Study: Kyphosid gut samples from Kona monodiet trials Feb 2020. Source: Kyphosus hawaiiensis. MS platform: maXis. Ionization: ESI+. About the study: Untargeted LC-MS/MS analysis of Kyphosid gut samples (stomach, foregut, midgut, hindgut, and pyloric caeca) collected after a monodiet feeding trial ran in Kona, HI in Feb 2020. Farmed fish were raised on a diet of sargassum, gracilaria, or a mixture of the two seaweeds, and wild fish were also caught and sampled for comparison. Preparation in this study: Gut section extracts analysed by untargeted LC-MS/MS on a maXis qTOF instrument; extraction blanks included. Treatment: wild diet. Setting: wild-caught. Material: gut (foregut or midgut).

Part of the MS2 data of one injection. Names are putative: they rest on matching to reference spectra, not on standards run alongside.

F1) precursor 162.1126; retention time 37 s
BIG PEAKS, over 50%	88.0401 [C3H6NO2+ (C4H10O lost)]; 100.0767 [C5H10NO+ (C2H6O2 lost)]; 103.0636; 118.0869 [C5H12NO2+ (C2H4O lost)]
MID-SIZE PEAKS, 15 to 50%	84.0461; 114.0919 [C6H12NO+ (CH4O2 lost)]; 160.0969; 162.1126 [precursor]
SMALL PEAKS, up to 15%	85.0545; 142.0865
-> Composition C7H16NO3+; not identified further. (p = 1.00)

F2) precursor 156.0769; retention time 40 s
BIG PEAKS, over 50%	109.0764; 110.0722 [C5H8N3+ histidine immonium]
MID-SIZE PEAKS, 15 to 50%	82.0537; 83.0619; 93.0455 [C5H5N2+ (CH5NO2 lost)]; 95.0613 [C5H7N2+ (CH3NO2 lost)]
SMALL PEAKS, up to 15%	81.0462; 111.0770; 137.0713
-> Level 2: histidine | C6H9N3O2 | [M+H]+ | NC(Cc1cnc[nH]1)C(=O)O

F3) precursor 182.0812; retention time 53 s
BIG PEAKS, over 50%	91.0554 [C7H7+ benzyl/tropylium]; 119.0497 [C8H7O+ (CH5NO2 lost)]
MID-SIZE PEAKS, 15 to 50%	95.0502 [C6H7O+ (*c1ccc(O)cc1)]; 107.0498 [C7H7O+ hydroxybenzyl]; 123.0444 [C7H7O2+ (C2H5NO lost)]; 136.0759 [C8H10NO+ tyrosine immonium]
SMALL PEAKS, up to 15%	77.0402; 92.0588; 118.0656 [C8H8N+ (CH2O2 + H2O lost)]; 147.0444 [C9H7O2+ (H2O + NH3 lost)]
-> [M+H]+, C9H11NO3, NC(Cc1ccc(O)cc1)C(=O)O, Tyrosine [level 2]

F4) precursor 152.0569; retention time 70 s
BIG PEAKS, over 50%	135.0303 [C5H3N4O+ (NH3 lost)]
MID-SIZE PEAKS, 15 to 50%	110.0355 [C4H4N3O+ (CH2N2 lost)]; 152.0561 [precursor]
SMALL PEAKS, up to 15%	80.0254; 93.0088; 107.0360; 128.0462; 134.0469 [C5H4N5+ (H2O lost)]; 136.0321
-> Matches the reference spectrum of guanine. Formula C5H5N5O, ion [M+H]+, structure Nc1nc(=O)c2[nH]cnc2[nH]1. The isomer Isoguanine (Nc1nc(=O)[nH]c2nc[nH]c12) fits about as well.

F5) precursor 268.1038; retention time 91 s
BIG PEAKS, over 50%	152.0569 [C5H6N5O+]
MID-SIZE PEAKS, 15 to 50%	120.0812
SMALL PEAKS, up to 15%	103.0543; 110.0362; 110.0720; 135.0299 [C5H3N4O+]; 153.0406 [C5H5N4O2+]; 153.0586
-> Tentative: 2'-Deoxyguanosine (C10H13N5O4, [M+H]+), Nc1nc(=O)c2ncn(C3CC(O)C(CO)O3)c2[nH]1, or a close isomer.

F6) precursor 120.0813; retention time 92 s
BIG PEAKS, over 50%	103.0550 [C8H7+ (NH3 lost)]
MID-SIZE PEAKS, 15 to 50%	77.0403; 91.0552 [C7H7+ (CH3N lost)]; 120.0816 [precursor]
SMALL PEAKS, up to 15%	78.0437; 95.0507; 102.0473; 104.0585; 105.0453; 118.0664
-> Composition C8H10N+; not identified further. Possibly formed in the source. (p = 1.00)

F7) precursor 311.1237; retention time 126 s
BIG PEAKS, over 50%	136.0763 [C8H10NO+ tyrosine immonium]; 165.0546 [C9H9O3+ (*C(Cc1ccc(O)cc1)C(=O)O)]
MID-SIZE PEAKS, 15 to 50%	84.0461; 119.0495 [C8H7O+]; 123.0450 [C7H7O2+]; 147.0439 [C9H7O2+]
SMALL PEAKS, up to 15%	91.0556; 130.0508 [C5H8NO3+ (*C(=O)CCC(N)C(=O)O)]; 182.0814 [C9H12NO3+ (*NC(Cc1ccc(O)cc1)C(=O)O)]; 202.0854
-> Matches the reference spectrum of Glutamyltyrosine. Formula C14H18N2O6, ion [M+H]+, structure NC(CCC(=O)NC(Cc1ccc(O)cc1)C(=O)O)C(=O)O.

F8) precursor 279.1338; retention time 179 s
BIG PEAKS, over 50%	136.0761 [C8H10NO+]
MID-SIZE PEAKS, 15 to 50%	91.0550 [C7H7+]; 116.0708 [C5H10NO2+]; 119.0498 [C8H7O+]
SMALL PEAKS, up to 15%	137.0790
-> Tentative: tyrosyl-proline (C14H18N2O4, [M+H]+), NC(Cc1ccc(O)cc1)C(=O)N1CCCC1C(=O)O, or a close isomer.

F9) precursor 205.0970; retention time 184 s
BIG PEAKS, over 50%	118.0656 [C8H8N+ (*c1c[nH]c2ccccc12)]; 146.0602 [C9H8NO+ (C2H5NO lost)]
MID-SIZE PEAKS, 15 to 50%	115.0547 [C9H7+ (C2H6N2O2 lost)]; 130.0655 [C9H8N+ indolylmethyl (quinolinium)]; 132.0811 [C9H10N+ (*Cc1c[nH]c2ccccc12)]; 142.0653 [C10H8N+ (CH5NO2 lost)]; 143.0730 [C10H9N+•]; 144.0806 [C10H10N+ (CH3NO2 lost)]; 170.0600 [C11H8NO+ (H2O + NH3 lost)]
SMALL PEAKS, up to 15%	159.0918 [C10H11N2+ tryptophan immonium]
-> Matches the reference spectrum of Tryptophan. Formula C11H12N2O2, ion [M+H]+, structure NC(Cc1c[nH]c2ccccc12)C(=O)O.

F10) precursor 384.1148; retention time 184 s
BIG PEAKS, over 50%	252.0726
MID-SIZE PEAKS, 15 to 50%	162.0773; 192.0514
SMALL PEAKS, up to 15%	136.0626 [C5H6N5+ protonated adenine]; 188.0573 [C8H6N5O+]; 206.0678 [C8H8N5O2+]; 234.0624 [C9H8N5O3+]; 253.0753; 384.1157 [precursor]
-> Neutral formula C14H17N5O8 ([M+H]+); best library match S-N6-succinyladenosine, SMILES O=C(O)CC(Nc1ncnc2c1ncn2C1OC(CO)C(O)C1O)C(=O)O.

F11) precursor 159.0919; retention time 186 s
BIG PEAKS, over 50%	115.0546 [C9H7+ (CH4N2 lost)]; 117.0578 [C8H7N+•]; 130.0655 [C9H8N+ (CH3N lost)]; 132.0805 [C9H10N+ (HCN lost)]
MID-SIZE PEAKS, 15 to 50%	116.0528; 131.0692; 140.0494; 142.0659 [C10H8N+ (NH3 lost)]; 159.0914 [precursor]
SMALL PEAKS, up to 15%	143.0713
-> Likely formula C10H10N2 ([M+H]+, ion C10H11N2+). (p = 0.94).
Candidates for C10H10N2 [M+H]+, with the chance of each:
  1,2,3,4-tetrahydropyrrolo[2,3-b]indole, c1ccc2c3c([nH]c2c1)NCC3 (39%)
  3-(aziridin-2-yl)-1H-indole, c1ccc2c(C3CN3)c[nH]c2c1 (10%)
  2-(1H-indol-3-yl)ethanimine, N=CCc1c[nH]c2ccccc12 (6%)
  not listed (45%)

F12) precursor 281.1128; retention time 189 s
BIG PEAKS, over 50%	120.0814 [C8H10N+ phenylalanine immonium]
MID-SIZE PEAKS, 15 to 50%	175.0864 [C10H11N2O+]
SMALL PEAKS, up to 15%	88.0404 [C3H6NO2+]; 91.0549 [C7H7+ benzyl/tropylium]; 103.0548 [C8H7+]; 121.0845; 130.0657 [C9H8N+]; 166.0863 [C9H12NO2+ (*NC(Cc1ccccc1)C(=O)O)]; 172.0749; 200.0708 [C12H10NO2+ (CH7NO3 lost)]
-> [M+H]+, C13H16N2O5, c1(CC(NC(=O)C(N)CC(=O)O)C(=O)O)ccccc1, Asp-Phe [level 2]

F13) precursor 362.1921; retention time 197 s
BIG PEAKS, over 50%	140.0709 [C7H10NO2+]; 203.1029 [C8H15N2O4+]
MID-SIZE PEAKS, 15 to 50%	86.0976; 102.0555 [C4H8NO2+]; 132.1027 [C6H14NO2+]; 158.0813 [C7H12NO3+]; 168.0659 [C8H10NO3+]; 185.0912; 197.1286 [C10H17N2O2+]; 243.1339 [C11H19N2O4+]
-> Likely formula C15H27N3O7 ([M+H]+, ion C15H28N3O7+). (p = 0.95).
Candidates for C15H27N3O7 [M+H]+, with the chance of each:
  Thr-Glu-Leu, CC(C)CC(NC(=O)C(CCC(=O)O)NC(=O)C(N)C(C)O)C(=O)O (16%)
  Thr-Glu-Ile, CCC(C)C(NC(=O)C(CCC(=O)O)NC(=O)C(N)C(C)O)C(=O)O (14%)
  not listed (70%)

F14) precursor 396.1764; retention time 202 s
BIG PEAKS, over 50%	120.0809 [C8H10N+]
MID-SIZE PEAKS, 15 to 50%	136.0761 [C8H10NO+]; 185.0560 [C7H9N2O4+]; 249.1246 [C13H17N2O3+]
SMALL PEAKS, up to 15%	102.0562; 121.0847; 166.0852; 187.1061; 213.0876 [C9H13N2O4+]; 231.0958
-> Likely formula C18H25N3O7 ([M+H]+, ion C18H26N3O7+). (p = 0.98).
Candidates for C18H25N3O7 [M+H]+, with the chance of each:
  Phe-Glu-Thr, CC(O)C(NC(=O)C(CCC(=O)O)NC(=O)C(N)Cc1ccccc1)C(=O)O (6%)
  Glu-Phe-Thr, CC(O)C(NC(=O)C(Cc1ccccc1)NC(=O)C(N)CCC(=O)O)C(=O)O (5%)
  not listed (89%)

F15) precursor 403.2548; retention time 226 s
BIG PEAKS, over 50%	86.0980; 143.1182 [C7H15N2O+]
MID-SIZE PEAKS, 15 to 50%	129.1030 [C6H13N2O+]; 159.0910; 170.0616; 171.1134 [C8H15N2O2+]; 173.1286 [C8H17N2O2+]; 215.1383; 233.1499 [C10H21N2O4+]
SMALL PEAKS, up to 15%	187.1050
-> Likely formula C18H34N4O6 ([M+H]+, ion C18H35N4O6+). (p = 0.94)

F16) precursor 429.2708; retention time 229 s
BIG PEAKS, over 50%	229.1544 [C11H21N2O3+]
MID-SIZE PEAKS, 15 to 50%	173.1284 [C8H17N2O2+]
SMALL PEAKS, up to 15%	86.0978; 101.0722; 128.1075 [C7H14NO+]; 174.1310; 183.1493 [C10H19N2O+]; 201.1236; 215.1392 [C10H19N2O3+]; 230.1578
-> Likely formula C20H36N4O6 ([M+H]+, ion C20H37N4O6+). (p = 0.99).
Candidates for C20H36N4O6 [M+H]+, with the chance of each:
  CCC(C)C(NC(=O)C1CCCN1C(=O)C(NC(=O)C(N)C(C)O)C(C)C)C(=O)O (in silico) (7%)
  CC(C)CC(NC(=O)C1CCCN1C(=O)C(NC(=O)C(N)C(C)O)C(C)C)C(=O)O (in silico) (6%)
  not listed (87%)

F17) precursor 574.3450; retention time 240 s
BIG PEAKS, over 50%	199.1805 [C11H23N2O+]; 215.1392 [C10H19N2O3+]; 227.1756 [C12H23N2O2+]
MID-SIZE PEAKS, 15 to 50%	86.0975 [C5H12N+]; 197.1290 [C10H17N2O2+]; 201.1223; 229.1545 [C11H21N2O3+]; 231.0976 [C9H15N2O5+]; 243.1338 [C11H19N2O4+]; 356.2182 [C17H30N3O5+]
-> Likely formula C26H47N5O9 ([M+H]+, ion C26H48N5O9+). (p = 0.98)

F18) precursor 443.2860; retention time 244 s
BIG PEAKS, over 50%	229.1544 [C11H21N2O3+]
MID-SIZE PEAKS, 15 to 50%	86.0974 [C5H12N+]; 187.1436 [C9H19N2O2+]; 230.1579
SMALL PEAKS, up to 15%	110.0714 [C5H8N3+]; 120.0823; 129.1022 [C6H13N2O+]; 157.1342 [C8H17N2O+]; 188.1482; 215.1402 [C10H19N2O3+]
-> Likely formula C21H38N4O6 ([M+H]+, ion C21H39N4O6+). (p = 0.95)

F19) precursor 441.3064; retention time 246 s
BIG PEAKS, over 50%	215.1387 [C10H19N2O3+]; 229.1545 [C11H21N2O3+]
MID-SIZE PEAKS, 15 to 50%	86.0977; 187.1446 [C9H19N2O2+]
SMALL PEAKS, up to 15%	129.1029 [C6H13N2O+]; 183.1496 [C10H19N2O+]; 185.1649 [C10H21N2O+]; 199.1797; 216.1419; 230.1560
-> Likely formula C22H40N4O5 ([M+H]+, ion C22H41N4O5+). (p = 0.97)

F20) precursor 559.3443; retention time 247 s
BIG PEAKS, over 50%	86.0977; 297.1551 [C12H25O8+]; 315.1663 [C13H23N4O5+]
MID-SIZE PEAKS, 15 to 50%	171.1133 [C8H15N2O2+]; 173.1285 [C8H17N2O2+]; 201.1232 [C9H17N2O3+]; 228.1342 [C10H18N3O3+]; 269.1594 [C11H25O7+]; 287.1713 [C12H23N4O4+]; 400.2557 [C18H34N5O5+]
-> Likely formula C25H46N6O8 ([M+H]+, ion C25H47N6O8+). (p = 0.96)

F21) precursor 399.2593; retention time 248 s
BIG PEAKS, over 50%	229.1544 [C11H21N2O3+]
MID-SIZE PEAKS, 15 to 50%	86.0977; 143.1183 [C7H15N2O+]
SMALL PEAKS, up to 15%	110.0724 [C5H8N3+]; 129.1033 [C6H13N2O+]; 170.0596 [C11H8NO+]; 171.1125 [C8H15N2O2+]; 183.1499 [C10H19N2O+]; 185.1645 [C10H21N2O+]; 230.1577
-> Likely formula C19H34N4O5 ([M+H]+, ion C19H35N4O5+). Class: Polypeptides. (p = 0.96)

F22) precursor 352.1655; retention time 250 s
BIG PEAKS, over 50%	120.0813 [C8H10N+ phenylalanine immonium]; 188.0703 [C11H10NO2+ (*C(Cc1c[nH]c2ccccc12)C(=O)O)]
MID-SIZE PEAKS, 15 to 50%	146.0607 [C9H8NO+]
SMALL PEAKS, up to 15%	103.0552 [C8H7+]; 121.0842; 132.0808; 144.0813; 159.0918 [C10H11N2+ tryptophan immonium]; 189.0739; 205.0959
-> H-phe-trp-oh, C20H21N3O3, [M+H]+, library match (level 2). SMILES c1ccccc1CC(N)C(=O)NC(Cc1c[nH]c2ccccc12)C(=O)O

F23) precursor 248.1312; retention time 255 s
BIG PEAKS, over 50%	159.0840 [C8H15OS+ (C3H7NO2 lost)]
SMALL PEAKS, up to 15%	89.0064 [C3H5OS+]; 97.1017 [C7H13+]; 99.0805; 107.0853 [C8H11+]; 109.1021 [C8H13+]; 127.1125 [C8H15O+]; 160.0870
-> Composition C11H22NO3S+; not identified further. (p = 0.97)

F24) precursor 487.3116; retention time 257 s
BIG PEAKS, over 50%	86.0975 [C5H12N+]; 197.1276; 199.1800 [C11H23N2O+]; 243.1343 [C11H19N2O4+]
MID-SIZE PEAKS, 15 to 50%	120.0820 [C8H10N+]; 132.1021 [C6H14NO2+]; 188.0692; 215.1397 [C10H19N2O3+]; 227.1753 [C12H23N2O2+]; 263.1387 [C14H19N2O3+]
-> Likely formula C23H42N4O7 ([M+H]+, ion C23H43N4O7+). (p = 0.93)

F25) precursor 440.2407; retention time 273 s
BIG PEAKS, over 50%	184.0734 [C5H15NO4P+]
MID-SIZE PEAKS, 15 to 50%	104.1081 [C5H14NO+]
SMALL PEAKS, up to 15%	86.0977; 125.0001 [C2H6O4P+]; 167.1076 [C10H15O2+]; 185.0760; 257.1733; 422.2303 [C19H37NO7P+ (H2O lost)]; 440.2408 [precursor]
-> [M+H]+ of PC 11:0, C19H38NO8P. (p = 0.95)

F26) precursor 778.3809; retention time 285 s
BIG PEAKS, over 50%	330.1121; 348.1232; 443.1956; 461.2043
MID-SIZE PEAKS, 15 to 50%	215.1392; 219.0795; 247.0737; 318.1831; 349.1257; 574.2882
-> No annotation.

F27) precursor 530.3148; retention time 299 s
BIG PEAKS, over 50%	156.0326 [C3H10NO4S+]; 494.2934 [C27H44NO5S+ (2 H2O lost)]
MID-SIZE PEAKS, 15 to 50%	138.0220 [C3H8NO3S+]; 339.2692 [C24H35O+]; 495.2964
SMALL PEAKS, up to 15%	161.1326 [C12H17+]; 201.1640 [C15H21+]; 215.1790 [C16H23+]; 238.0732; 321.2567
-> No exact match. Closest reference: a known compound, CC(CCC(=O)NC(CCS(=O)(=O)O)C(=O)O)C1CCC2C3C(O)CC4CC(O)CCC4(C)C3CCC12C ([M+H]+ 558.3095), shifted by -27.9949 (-CO). Formula C27H47NO7S, [M+H]+. The link is tentative.

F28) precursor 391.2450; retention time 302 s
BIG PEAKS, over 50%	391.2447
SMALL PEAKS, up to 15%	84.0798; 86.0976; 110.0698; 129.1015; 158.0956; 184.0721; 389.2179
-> No confident match or formula.

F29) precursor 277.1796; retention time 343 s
BIG PEAKS, over 50%	137.0600 [C8H9O2+]
SMALL PEAKS, up to 15%	81.0710 [C6H9+]; 107.0857; 109.0653 [C7H9O+]; 111.0444 [C6H7O2+]; 125.0608; 133.1006; 138.0650; 147.1192; 161.0946
-> Composition C17H25O3+; not identified further. (p = 1.00)

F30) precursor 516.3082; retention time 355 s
BIG PEAKS, over 50%	184.0732 [C5H15NO4P+]
MID-SIZE PEAKS, 15 to 50%	104.1079 [C5H14NO+]
SMALL PEAKS, up to 15%	86.0978; 125.0001 [C2H6O4P+]; 185.0764; 399.3263; 498.2978; 516.3074 [precursor]
-> LPC 18:4, C26H46NO7P, [M+H]+; lysophosphatidylcholine by its class-specific fragments.
